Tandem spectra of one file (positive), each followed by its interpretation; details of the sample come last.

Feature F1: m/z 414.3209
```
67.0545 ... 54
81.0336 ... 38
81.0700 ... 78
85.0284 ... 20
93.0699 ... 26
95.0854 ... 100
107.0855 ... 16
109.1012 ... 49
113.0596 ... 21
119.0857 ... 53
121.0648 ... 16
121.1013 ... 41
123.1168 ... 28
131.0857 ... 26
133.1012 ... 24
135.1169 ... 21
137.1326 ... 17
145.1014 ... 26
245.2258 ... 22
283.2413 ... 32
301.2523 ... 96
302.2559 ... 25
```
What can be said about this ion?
C23H44NO5+; most likely C23H40O5 as [M+NH4]+. No structure assigned. (p = 0.96). Retention time: 5.5 min.
Peak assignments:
  67.0545 C5H7+
  81.0336 C5H5O+
  81.0700 C6H9+
  85.0284 C4H5O2+
  93.0699 C7H9+
  95.0854 C7H11+
  107.0855 C8H11+
  109.1012 C8H13+
  113.0596 C6H9O2+
  119.0857 C9H11+
  121.0648 C8H9O+
  121.1013 C9H13+
  123.1168 C9H15+
  131.0857 C10H11+
  133.1012 C10H13+
  135.1169 C10H15+
  137.1326 C10H17+
  145.1014 C11H13+
  283.2413 C21H31+
  301.2523 C21H33O+

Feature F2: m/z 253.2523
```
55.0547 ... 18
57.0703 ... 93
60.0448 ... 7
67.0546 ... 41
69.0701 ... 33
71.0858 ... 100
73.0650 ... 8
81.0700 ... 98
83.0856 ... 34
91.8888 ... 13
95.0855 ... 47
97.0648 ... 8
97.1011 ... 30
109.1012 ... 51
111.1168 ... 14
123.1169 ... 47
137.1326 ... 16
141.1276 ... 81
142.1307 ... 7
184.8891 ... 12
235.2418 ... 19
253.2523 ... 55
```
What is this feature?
The ion is C17H33O+. Class: Fatty Acyls. (p = 1.00). Retention time: 6.1 min.
Peak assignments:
  55.0547 C4H7+
  57.0703 C4H9+
  67.0546 C5H7+
  69.0701 C5H9+
  71.0858 C5H11+
  73.0650 C4H9O+
  81.0700 C6H9+
  83.0856 C6H11+
  95.0855 C7H11+
  97.0648 C6H9O+
  97.1011 C7H13+
  109.1012 C8H13+
  111.1168 C8H15+
  123.1169 C9H15+
  137.1326 C10H17+
  141.1276 C9H17O+
  235.2418 C17H31+ (loss of H2O)
  253.2523 precursor

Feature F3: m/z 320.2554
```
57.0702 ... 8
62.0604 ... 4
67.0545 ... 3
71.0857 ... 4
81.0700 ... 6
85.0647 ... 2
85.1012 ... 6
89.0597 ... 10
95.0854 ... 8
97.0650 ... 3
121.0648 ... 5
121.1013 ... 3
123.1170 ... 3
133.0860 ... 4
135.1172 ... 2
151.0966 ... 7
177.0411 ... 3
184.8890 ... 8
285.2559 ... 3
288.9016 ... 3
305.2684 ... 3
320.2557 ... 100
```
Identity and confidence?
The ion is C18H35NNaO2+. This ion alone may not settle the call. (p = 0.91). Retention time: 5.6 min.
Peak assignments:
  57.0702 C4H9+
  62.0604 C2H8NO+
  67.0545 C5H7+
  71.0857 C5H11+
  81.0700 C6H9+
  85.0647 C5H9O+
  85.1012 C6H13+
  95.0854 C7H11+
  97.0650 C6H9O+
  121.0648 C8H9O+
  121.1013 C9H13+
  123.1170 C9H15+
  135.1172 C10H15+
  320.2557 precursor

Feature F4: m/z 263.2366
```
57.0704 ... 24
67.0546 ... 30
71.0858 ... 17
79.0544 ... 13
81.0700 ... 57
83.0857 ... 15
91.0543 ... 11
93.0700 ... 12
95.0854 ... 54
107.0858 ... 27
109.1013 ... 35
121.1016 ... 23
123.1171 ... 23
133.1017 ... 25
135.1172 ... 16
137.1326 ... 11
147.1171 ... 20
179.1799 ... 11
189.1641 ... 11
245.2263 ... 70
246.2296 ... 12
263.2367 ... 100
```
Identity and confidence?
The ion is C18H31O+. Class: Fatty Acyls. (p = 1.00). Retention time: 6.1 min.
Peak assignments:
  57.0704 C4H9+
  67.0546 C5H7+
  71.0858 C5H11+
  79.0544 C6H7+
  81.0700 C6H9+
  83.0857 C6H11+
  91.0543 C7H7+
  93.0700 C7H9+
  95.0854 C7H11+
  107.0858 C8H11+
  109.1013 C8H13+
  121.1016 C9H13+
  123.1171 C9H15+
  133.1017 C10H13+
  135.1172 C10H15+
  137.1326 C10H17+
  147.1171 C11H15+
  179.1799 C13H23+ (loss of C5H8O)
  189.1641 C14H21+ (loss of C4H10O)
  245.2263 C18H29+ (loss of H2O)
  263.2367 precursor

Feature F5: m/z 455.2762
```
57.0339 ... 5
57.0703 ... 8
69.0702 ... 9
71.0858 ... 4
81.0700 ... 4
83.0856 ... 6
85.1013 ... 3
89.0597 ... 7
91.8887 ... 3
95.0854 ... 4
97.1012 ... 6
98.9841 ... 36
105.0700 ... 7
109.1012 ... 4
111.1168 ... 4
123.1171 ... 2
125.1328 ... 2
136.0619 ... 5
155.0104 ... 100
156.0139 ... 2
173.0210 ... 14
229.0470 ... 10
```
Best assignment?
The ion is C21H44O8P+. Class: Glycerophospholipids. (p = 0.98). Retention time: 5.5 min.
Peak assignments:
  57.0339 C3H5O+
  57.0703 C4H9+
  69.0702 C5H9+
  71.0858 C5H11+
  81.0700 C6H9+
  83.0856 C6H11+
  89.0597 C4H9O2+
  95.0854 C7H11+
  97.1012 C7H13+
  98.9841 H4O4P+
  105.0700 C8H9+
  155.0104 C3H8O5P+
  173.0210 C3H10O6P+
  229.0470 C6H14O7P+

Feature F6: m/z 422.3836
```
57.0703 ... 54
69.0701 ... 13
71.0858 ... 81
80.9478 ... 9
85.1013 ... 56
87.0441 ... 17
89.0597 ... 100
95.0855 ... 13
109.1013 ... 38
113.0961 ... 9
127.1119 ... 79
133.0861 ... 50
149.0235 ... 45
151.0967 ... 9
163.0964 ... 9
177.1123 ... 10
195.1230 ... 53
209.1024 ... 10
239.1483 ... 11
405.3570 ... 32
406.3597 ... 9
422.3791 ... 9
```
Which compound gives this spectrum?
C23H52NO5+; most likely C23H48O5 as [M+NH4]+. No structure assigned. (p = 0.96). Retention time: 6.6 min.
Peak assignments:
  57.0703 C4H9+
  69.0701 C5H9+
  71.0858 C5H11+
  85.1013 C6H13+
  87.0441 C4H7O2+
  95.0855 C7H11+
  109.1013 C8H13+
  113.0961 C7H13O+
  127.1119 C8H15O+
  151.0967 C6H15O4+
  163.0964 C7H15O4+
  195.1230 C8H19O5+
  405.3570 C23H49O5+ (loss of NH3)
Chance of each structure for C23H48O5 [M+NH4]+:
  2-[2-[2-(2-pentadecoxyethoxy)ethoxy]ethoxy]ethanol, CCCCCCCCCCCCCCCOCCOCCOCCOCCO (0.30)
  something else (0.70)

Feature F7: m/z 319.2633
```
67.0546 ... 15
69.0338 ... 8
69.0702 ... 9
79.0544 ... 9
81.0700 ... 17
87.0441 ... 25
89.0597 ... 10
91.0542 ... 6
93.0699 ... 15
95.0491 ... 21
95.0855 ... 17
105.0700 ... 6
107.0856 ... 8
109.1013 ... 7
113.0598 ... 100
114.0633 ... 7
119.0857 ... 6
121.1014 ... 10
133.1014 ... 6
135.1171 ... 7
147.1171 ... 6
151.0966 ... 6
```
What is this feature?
The ion is C21H35O2+. (p = 1.00). Retention time: 6.0 min.
Peak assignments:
  67.0546 C5H7+
  69.0338 C4H5O+
  69.0702 C5H9+
  79.0544 C6H7+
  81.0700 C6H9+
  87.0441 C4H7O2+
  91.0542 C7H7+
  93.0699 C7H9+
  95.0491 C6H7O+
  95.0855 C7H11+
  105.0700 C8H9+
  107.0856 C8H11+
  109.1013 C8H13+
  113.0598 C6H9O2+
  119.0857 C9H11+
  121.1014 C9H13+
  133.1014 C10H13+
  135.1171 C10H15+
  147.1171 C11H15+

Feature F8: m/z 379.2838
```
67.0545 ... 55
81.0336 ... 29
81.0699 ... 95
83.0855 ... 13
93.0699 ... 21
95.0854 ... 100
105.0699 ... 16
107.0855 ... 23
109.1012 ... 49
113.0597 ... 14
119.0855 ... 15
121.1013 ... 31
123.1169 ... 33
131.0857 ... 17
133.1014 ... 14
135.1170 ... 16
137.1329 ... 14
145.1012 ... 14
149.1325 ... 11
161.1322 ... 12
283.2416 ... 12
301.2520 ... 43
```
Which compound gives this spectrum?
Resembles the [M+H]+ spectrum of MG 18:3 (m/z 353.2686); the precursor differs by +C2H2. 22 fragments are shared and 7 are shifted. Ion C23H39O4+, neutral C23H38O4. The scaffold is a hypothesis. Retention time: 5.5 min.
Peak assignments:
  67.0545 C5H7+
  81.0699 C6H9+
  83.0855 C6H11+
  93.0699 C7H9+
  95.0854 C7H11+
  105.0699 C8H9+
  107.0855 C8H11+
  109.1012 C8H13+
  119.0855 C9H11+
  121.1013 C9H13+
  123.1169 C9H15+
  131.0857 C10H11+
  133.1014 C10H13+
  135.1170 C10H15+
  137.1329 C10H17+
  145.1012 C11H13+
  149.1325 C11H17+
  161.1322 C12H17+

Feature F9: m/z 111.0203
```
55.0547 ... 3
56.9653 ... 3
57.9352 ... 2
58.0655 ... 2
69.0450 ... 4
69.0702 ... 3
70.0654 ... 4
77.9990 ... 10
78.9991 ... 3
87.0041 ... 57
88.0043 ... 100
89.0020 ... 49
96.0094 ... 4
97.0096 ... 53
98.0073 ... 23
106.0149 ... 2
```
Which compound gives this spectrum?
Not annotated. Retention time: 6.0 min.

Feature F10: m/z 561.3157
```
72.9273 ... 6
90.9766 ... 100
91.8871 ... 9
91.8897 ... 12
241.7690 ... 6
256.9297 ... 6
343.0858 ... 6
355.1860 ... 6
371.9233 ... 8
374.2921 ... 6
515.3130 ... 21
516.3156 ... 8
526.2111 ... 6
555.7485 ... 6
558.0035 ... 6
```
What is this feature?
No confident match or formula. Retention time: 5.7 min.

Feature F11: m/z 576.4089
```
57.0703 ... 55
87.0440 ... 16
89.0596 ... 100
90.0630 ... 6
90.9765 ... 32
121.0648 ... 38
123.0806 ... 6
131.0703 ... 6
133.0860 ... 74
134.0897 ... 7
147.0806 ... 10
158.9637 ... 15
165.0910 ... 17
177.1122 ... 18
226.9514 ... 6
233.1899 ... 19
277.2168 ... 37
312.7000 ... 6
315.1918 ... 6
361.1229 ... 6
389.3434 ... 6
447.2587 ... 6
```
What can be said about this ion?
C30H58NO9+; most likely C30H54O9 as [M+NH4]+. No structure assigned. (p = 0.94). Retention time: 5.5 min.
Peak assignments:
  57.0703 C4H9+
  87.0440 C4H7O2+
  89.0596 C4H9O2+
  121.0648 C8H9O+
  123.0806 C8H11O+
  131.0703 C6H11O3+
  133.0860 C6H13O3+
  147.0806 C10H11O+
  165.0910 C10H13O2+
  177.1122 C8H17O4+
  233.1899 C16H25O+
  277.2168 C18H29O2+
  447.2587 C22H39O9+
Chance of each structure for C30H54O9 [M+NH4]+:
  Anapoe-X-114, CC(C)(C)CC(C)(C)c1ccc(OCCOCCOCCOCCOCCOCCOCCOCCO)cc1 (0.53)
  CCCCCCCCc1ccc(OCCOCCOCCOCCOCCOCCOCCOCCO)cc1 (0.11)
  something else (0.36)

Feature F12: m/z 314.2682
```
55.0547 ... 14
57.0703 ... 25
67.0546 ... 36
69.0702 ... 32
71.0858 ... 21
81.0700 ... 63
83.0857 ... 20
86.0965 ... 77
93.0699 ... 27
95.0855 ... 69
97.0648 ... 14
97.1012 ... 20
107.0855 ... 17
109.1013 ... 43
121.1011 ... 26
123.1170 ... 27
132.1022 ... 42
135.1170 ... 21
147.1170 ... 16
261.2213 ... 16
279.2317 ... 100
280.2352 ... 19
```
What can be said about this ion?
The ion is C18H36NO3+. (p = 1.00). Retention time: 5.8 min.
Peak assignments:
  55.0547 C4H7+
  57.0703 C4H9+
  67.0546 C5H7+
  69.0702 C5H9+
  71.0858 C5H11+
  81.0700 C6H9+
  83.0857 C6H11+
  93.0699 C7H9+
  95.0855 C7H11+
  97.0648 C6H9O+
  97.1012 C7H13+
  107.0855 C8H11+
  109.1013 C8H13+
  121.1011 C9H13+
  123.1170 C9H15+
  135.1170 C10H15+
  147.1170 C11H15+
  261.2213 C18H29O+ (loss of 2 H2O + NH3)
  279.2317 C18H31O2+ (loss of H2O + NH3)

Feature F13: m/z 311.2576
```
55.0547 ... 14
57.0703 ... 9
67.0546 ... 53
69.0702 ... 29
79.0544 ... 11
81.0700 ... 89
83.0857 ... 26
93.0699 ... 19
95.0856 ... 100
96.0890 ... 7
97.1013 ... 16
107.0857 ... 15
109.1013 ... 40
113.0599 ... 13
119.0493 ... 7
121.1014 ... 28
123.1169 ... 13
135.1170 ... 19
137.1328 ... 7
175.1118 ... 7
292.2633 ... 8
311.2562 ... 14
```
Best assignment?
The ion is C19H35O3+. Class: Fatty Acyls. (p = 1.00). Retention time: 6.0 min.
Peak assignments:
  55.0547 C4H7+
  57.0703 C4H9+
  67.0546 C5H7+
  69.0702 C5H9+
  79.0544 C6H7+
  81.0700 C6H9+
  83.0857 C6H11+
  93.0699 C7H9+
  95.0856 C7H11+
  97.1013 C7H13+
  107.0857 C8H11+
  109.1013 C8H13+
  113.0599 C6H9O2+
  119.0493 C8H7O+
  121.1014 C9H13+
  123.1169 C9H15+
  135.1170 C10H15+
  137.1328 C10H17+
  311.2562 precursor

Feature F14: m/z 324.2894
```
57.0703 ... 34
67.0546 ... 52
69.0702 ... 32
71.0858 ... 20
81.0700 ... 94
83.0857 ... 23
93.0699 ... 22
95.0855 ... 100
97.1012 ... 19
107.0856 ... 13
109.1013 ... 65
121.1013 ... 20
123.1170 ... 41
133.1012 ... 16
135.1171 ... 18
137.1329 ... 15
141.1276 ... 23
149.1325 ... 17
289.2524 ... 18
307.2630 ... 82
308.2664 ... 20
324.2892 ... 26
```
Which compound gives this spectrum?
The ion is C20H38NO2+. (p = 1.00). Retention time: 5.9 min.
Peak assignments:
  57.0703 C4H9+
  67.0546 C5H7+
  69.0702 C5H9+
  71.0858 C5H11+
  81.0700 C6H9+
  83.0857 C6H11+
  93.0699 C7H9+
  95.0855 C7H11+
  97.1012 C7H13+
  107.0856 C8H11+
  109.1013 C8H13+
  121.1013 C9H13+
  123.1170 C9H15+
  133.1012 C10H13+
  135.1171 C10H15+
  137.1329 C10H17+
  141.1276 C9H17O+
  149.1325 C11H17+
  289.2524 C20H33O+ (loss of H2O + NH3)
  307.2630 C20H35O2+ (loss of NH3)
  324.2892 precursor

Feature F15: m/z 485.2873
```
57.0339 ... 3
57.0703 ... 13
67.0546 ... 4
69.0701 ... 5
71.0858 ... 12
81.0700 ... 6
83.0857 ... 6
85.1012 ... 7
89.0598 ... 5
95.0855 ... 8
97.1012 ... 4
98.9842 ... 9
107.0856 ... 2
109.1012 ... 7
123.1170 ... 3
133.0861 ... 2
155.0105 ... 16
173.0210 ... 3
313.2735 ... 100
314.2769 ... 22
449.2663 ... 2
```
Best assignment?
C22H45O9P, [M+H]+: LPG 16:0 or an isomer (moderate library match). Branching and the place of the chain on the backbone are not determined. (lysophosphatidylglycerol). Retention time: 5.7 min.
Peak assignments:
  109.1012 C8H13+
  155.0105 C3H8O5P+
  173.0210 C3H10O6P+
  313.2735 C19H37O3+
  449.2663 C22H42O7P+ (loss of 2 H2O)

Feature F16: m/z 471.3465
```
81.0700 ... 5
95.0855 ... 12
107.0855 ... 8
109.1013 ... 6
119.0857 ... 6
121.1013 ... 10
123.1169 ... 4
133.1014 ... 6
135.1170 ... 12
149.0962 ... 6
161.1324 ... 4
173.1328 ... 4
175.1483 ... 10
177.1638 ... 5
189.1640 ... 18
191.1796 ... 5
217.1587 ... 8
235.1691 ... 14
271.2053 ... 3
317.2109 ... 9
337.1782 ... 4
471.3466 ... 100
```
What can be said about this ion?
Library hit: enoxolone; C30H46O4; [M+H]+; CC1(C(=O)O)CCC2(C)CCC3(C)C(=CC(=O)C4C5(C)CCC(O)C(C)(C)C5CCC43C)C2C1. Could also be CC1(C(=O)O)CCC2(C)CCC3(C)C(=C2C1)CC(=O)C1C2(C)CCC(O)C(C)(C)C2CCC13C. Compound class: Lipids and lipid-like molecules / Prenol lipids. Retention time: 5.7 min.
Peak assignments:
  81.0700 C6H9+
  95.0855 C7H11+
  107.0855 C8H11+
  109.1013 C8H13+
  119.0857 C9H11+
  121.1013 C9H13+
  123.1169 C9H15+
  133.1014 C10H13+
  135.1170 C10H15+
  149.0962 C10H13O+
  161.1324 C12H17+
  173.1328 C13H17+
  175.1483 C13H19+
  177.1638 C13H21+
  189.1640 C14H21+
  191.1796 C14H23+
  217.1587 C15H21O+
  235.1691 C15H23O2+
  271.2053 C19H27O+
  317.2109 C20H29O3+
  471.3466 precursor

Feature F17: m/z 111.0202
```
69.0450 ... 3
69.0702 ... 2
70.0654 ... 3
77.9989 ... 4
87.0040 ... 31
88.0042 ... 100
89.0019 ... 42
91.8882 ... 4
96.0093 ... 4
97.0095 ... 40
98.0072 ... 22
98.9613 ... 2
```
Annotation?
Unassigned. Retention time: 6.2 min.

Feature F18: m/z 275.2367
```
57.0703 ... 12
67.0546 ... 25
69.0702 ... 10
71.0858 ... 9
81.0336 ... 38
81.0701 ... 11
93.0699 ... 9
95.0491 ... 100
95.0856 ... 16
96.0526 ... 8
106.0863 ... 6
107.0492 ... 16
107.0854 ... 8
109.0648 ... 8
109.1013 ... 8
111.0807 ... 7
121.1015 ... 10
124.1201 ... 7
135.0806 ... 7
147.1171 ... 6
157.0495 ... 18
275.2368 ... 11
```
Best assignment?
The ion is C19H31O+. (p = 0.99). Retention time: 6.4 min.
Peak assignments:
  57.0703 C4H9+
  67.0546 C5H7+
  69.0702 C5H9+
  71.0858 C5H11+
  81.0336 C5H5O+
  81.0701 C6H9+
  93.0699 C7H9+
  95.0491 C6H7O+
  95.0856 C7H11+
  107.0492 C7H7O+
  107.0854 C8H11+
  109.0648 C7H9O+
  109.1013 C8H13+
  111.0807 C7H11O+
  121.1015 C9H13+
  135.0806 C9H11O+
  147.1171 C11H15+
  275.2368 precursor

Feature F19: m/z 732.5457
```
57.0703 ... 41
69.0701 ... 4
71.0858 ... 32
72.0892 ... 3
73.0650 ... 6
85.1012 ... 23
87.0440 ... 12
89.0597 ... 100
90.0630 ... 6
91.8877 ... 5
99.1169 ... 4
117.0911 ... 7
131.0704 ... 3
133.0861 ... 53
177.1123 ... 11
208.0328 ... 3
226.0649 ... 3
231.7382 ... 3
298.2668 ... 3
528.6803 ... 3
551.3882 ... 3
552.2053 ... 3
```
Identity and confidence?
C36H78NO13+; most likely C36H74O13 as [M+NH4]+. No structure assigned. Class: Organooxygen compounds. (p = 0.90). Retention time: 5.6 min.
Peak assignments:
  57.0703 C4H9+
  69.0701 C5H9+
  71.0858 C5H11+
  73.0650 C4H9O+
  85.1012 C6H13+
  87.0440 C4H7O2+
  89.0597 C4H9O2+
  117.0911 C6H13O2+
  133.0861 C6H13O3+
  177.1123 C8H17O4+
Chance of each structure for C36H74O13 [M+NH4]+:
  CCCCCCCCCCCCOCCOCCOCCOCCOCCOCCOCCOCCOCCOCCOCCOCCO (0.46)
  something else (0.54)

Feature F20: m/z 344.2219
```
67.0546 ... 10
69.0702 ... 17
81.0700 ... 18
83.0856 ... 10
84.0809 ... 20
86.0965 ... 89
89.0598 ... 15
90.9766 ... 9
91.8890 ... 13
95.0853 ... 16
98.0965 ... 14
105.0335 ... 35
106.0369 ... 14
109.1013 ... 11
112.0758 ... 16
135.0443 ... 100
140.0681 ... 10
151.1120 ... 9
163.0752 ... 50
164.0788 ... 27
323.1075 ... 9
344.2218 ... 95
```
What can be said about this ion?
C21H30NO3+; most likely C21H29NO3 as [M+H]+. No structure assigned. Class: Benzodioxoles. (p = 0.94). Retention time: 5.7 min.
Peak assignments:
  67.0546 C5H7+
  69.0702 C5H9+
  81.0700 C6H9+
  83.0856 C6H11+
  84.0809 C5H10N+
  86.0965 C5H12N+
  95.0853 C7H11+
  98.0965 C6H12N+
  105.0335 C7H5O+
  109.1013 C8H13+
  112.0758 C6H10NO+
  135.0443 C8H7O2+
  151.1120 C10H15O+
  163.0752 C10H11O2+
  344.2218 precursor
Chance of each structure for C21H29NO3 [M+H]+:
  Piperolein B, O=C(CCCCCCC=Cc1ccc2c(c1)OCO2)N1CCCCC1 (0.30)
  CC(CCCCC=Cc1ccc2c(c1)OCO2)C(=O)N1CCCCC1 (in silico) (0.03)
  something else (0.67)

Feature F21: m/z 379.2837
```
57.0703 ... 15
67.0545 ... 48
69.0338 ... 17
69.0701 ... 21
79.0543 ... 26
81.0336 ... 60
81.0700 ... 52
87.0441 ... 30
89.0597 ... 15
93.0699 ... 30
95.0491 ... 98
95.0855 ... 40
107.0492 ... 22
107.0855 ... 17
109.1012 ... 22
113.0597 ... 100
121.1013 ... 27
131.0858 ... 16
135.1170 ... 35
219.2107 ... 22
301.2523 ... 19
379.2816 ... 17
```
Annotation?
Tentative composition C23H39O4+. (p = 0.71). Retention time: 6.5 min.
Peak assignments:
  57.0703 C4H9+
  67.0545 C5H7+
  69.0338 C4H5O+
  69.0701 C5H9+
  79.0543 C6H7+
  81.0336 C5H5O+
  81.0700 C6H9+
  87.0441 C4H7O2+
  93.0699 C7H9+
  95.0491 C6H7O+
  95.0855 C7H11+
  107.0492 C7H7O+
  107.0855 C8H11+
  109.1012 C8H13+
  113.0597 C6H9O2+
  121.1013 C9H13+
  131.0858 C10H11+
  135.1170 C10H15+
  219.2107 C16H27+
  301.2523 C21H33O+ (loss of C2H6O3)
  379.2816 precursor

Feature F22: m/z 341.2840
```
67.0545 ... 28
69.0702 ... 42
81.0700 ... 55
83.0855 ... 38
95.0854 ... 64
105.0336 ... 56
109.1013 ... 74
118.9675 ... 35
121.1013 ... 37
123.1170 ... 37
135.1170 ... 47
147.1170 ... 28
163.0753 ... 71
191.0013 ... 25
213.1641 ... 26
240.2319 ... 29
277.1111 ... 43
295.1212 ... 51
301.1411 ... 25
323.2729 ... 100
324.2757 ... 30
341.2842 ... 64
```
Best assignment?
The ion is C24H37O+. (p = 0.93). Retention time: 5.8 min.
Peak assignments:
  67.0545 C5H7+
  69.0702 C5H9+
  81.0700 C6H9+
  83.0855 C6H11+
  95.0854 C7H11+
  105.0336 C7H5O+
  109.1013 C8H13+
  121.1013 C9H13+
  123.1170 C9H15+
  135.1170 C10H15+
  147.1170 C11H15+
  213.1641 C16H21+
  323.2729 C24H35+ (loss of H2O)
  341.2842 precursor

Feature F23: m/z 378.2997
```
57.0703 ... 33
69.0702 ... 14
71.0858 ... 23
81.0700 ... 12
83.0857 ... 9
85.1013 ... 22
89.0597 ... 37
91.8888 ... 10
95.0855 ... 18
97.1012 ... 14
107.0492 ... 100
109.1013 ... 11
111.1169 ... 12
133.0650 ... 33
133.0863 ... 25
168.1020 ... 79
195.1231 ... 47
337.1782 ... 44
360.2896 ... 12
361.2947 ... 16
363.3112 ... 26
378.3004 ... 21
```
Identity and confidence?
The ion is C23H40NO3+. (p = 0.99). Retention time: 5.7 min.
Peak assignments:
  57.0703 C4H9+
  69.0702 C5H9+
  71.0858 C5H11+
  81.0700 C6H9+
  83.0857 C6H11+
  85.1013 C6H13+
  95.0855 C7H11+
  97.1012 C7H13+
  107.0492 C7H7O+
  109.1013 C8H13+
  111.1169 C8H15+
  133.0650 C9H9O+
  168.1020 C9H14NO2+
  360.2896 C23H38NO2+ (loss of H2O)
  378.3004 precursor

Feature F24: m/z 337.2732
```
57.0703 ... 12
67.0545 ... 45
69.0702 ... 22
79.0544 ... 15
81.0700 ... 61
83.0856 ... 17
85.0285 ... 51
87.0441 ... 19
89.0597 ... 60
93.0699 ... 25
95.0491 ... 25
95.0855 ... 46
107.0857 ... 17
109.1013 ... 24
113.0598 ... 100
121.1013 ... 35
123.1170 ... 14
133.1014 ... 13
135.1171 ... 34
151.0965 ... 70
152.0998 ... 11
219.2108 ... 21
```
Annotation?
The ion is C21H37O3+. (p = 0.99). Retention time: 6.0 min.
Peak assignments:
  57.0703 C4H9+
  67.0545 C5H7+
  69.0702 C5H9+
  79.0544 C6H7+
  81.0700 C6H9+
  83.0856 C6H11+
  85.0285 C4H5O2+
  87.0441 C4H7O2+
  93.0699 C7H9+
  95.0491 C6H7O+
  95.0855 C7H11+
  107.0857 C8H11+
  109.1013 C8H13+
  113.0598 C6H9O2+
  121.1013 C9H13+
  123.1170 C9H15+
  133.1014 C10H13+
  135.1171 C10H15+
  219.2108 C16H27+
Chance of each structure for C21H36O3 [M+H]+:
  CCCCCC=CCC=CCCCCCC=CC(=O)CC(O)CO (in silico) (0.14)
  CCCCCCCCC=CC=C(C)C1CCCC(CC(=O)OC)O1 (0.03)
  something else (0.83)

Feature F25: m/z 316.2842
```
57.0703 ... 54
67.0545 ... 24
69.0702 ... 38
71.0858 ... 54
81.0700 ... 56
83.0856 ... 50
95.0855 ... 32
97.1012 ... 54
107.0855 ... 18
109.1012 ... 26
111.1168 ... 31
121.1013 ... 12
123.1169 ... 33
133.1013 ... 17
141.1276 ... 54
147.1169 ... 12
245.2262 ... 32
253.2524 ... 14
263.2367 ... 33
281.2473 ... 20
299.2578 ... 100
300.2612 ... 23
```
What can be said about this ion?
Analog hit: Neodihydroprotolichesterinic acid | CC1C(=O)OC(CCCCCCCCCC(C)(C)C)C1C(=O)O | [M+NH4]+ | delta -27.9949 | -CO. (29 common, 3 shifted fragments) Ion C18H38NO3+, neutral C18H34O3. The link is tentative. Retention time: 6.1 min.
Peak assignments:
  57.0703 C4H9+
  67.0545 C5H7+
  69.0702 C5H9+
  71.0858 C5H11+
  81.0700 C6H9+
  83.0856 C6H11+
  95.0855 C7H11+
  97.1012 C7H13+
  107.0855 C8H11+
  109.1012 C8H13+
  111.1168 C8H15+
  121.1013 C9H13+
  123.1169 C9H15+
  133.1013 C10H13+
  147.1169 C11H15+
  245.2262 C18H29+ (loss of H9NO3)
  253.2524 C17H33O+ (loss of CH5NO2)
  263.2367 C18H31O+ (loss of 2 H2O + NH3)
  281.2473 C18H33O2+ (loss of H2O + NH3)
  299.2578 C18H35O3+ (loss of NH3)

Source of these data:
Organism or sample type: Homo sapiens
Acquired on: Q Exactive
Study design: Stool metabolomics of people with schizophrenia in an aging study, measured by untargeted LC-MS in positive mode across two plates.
Method: positive mode, Q Exactive
Material: stool
Clinical group: schizophrenia
Data set: Schizophrenia and aging study
Keywords: Metabolomics, Stool, LC/MS
Accession: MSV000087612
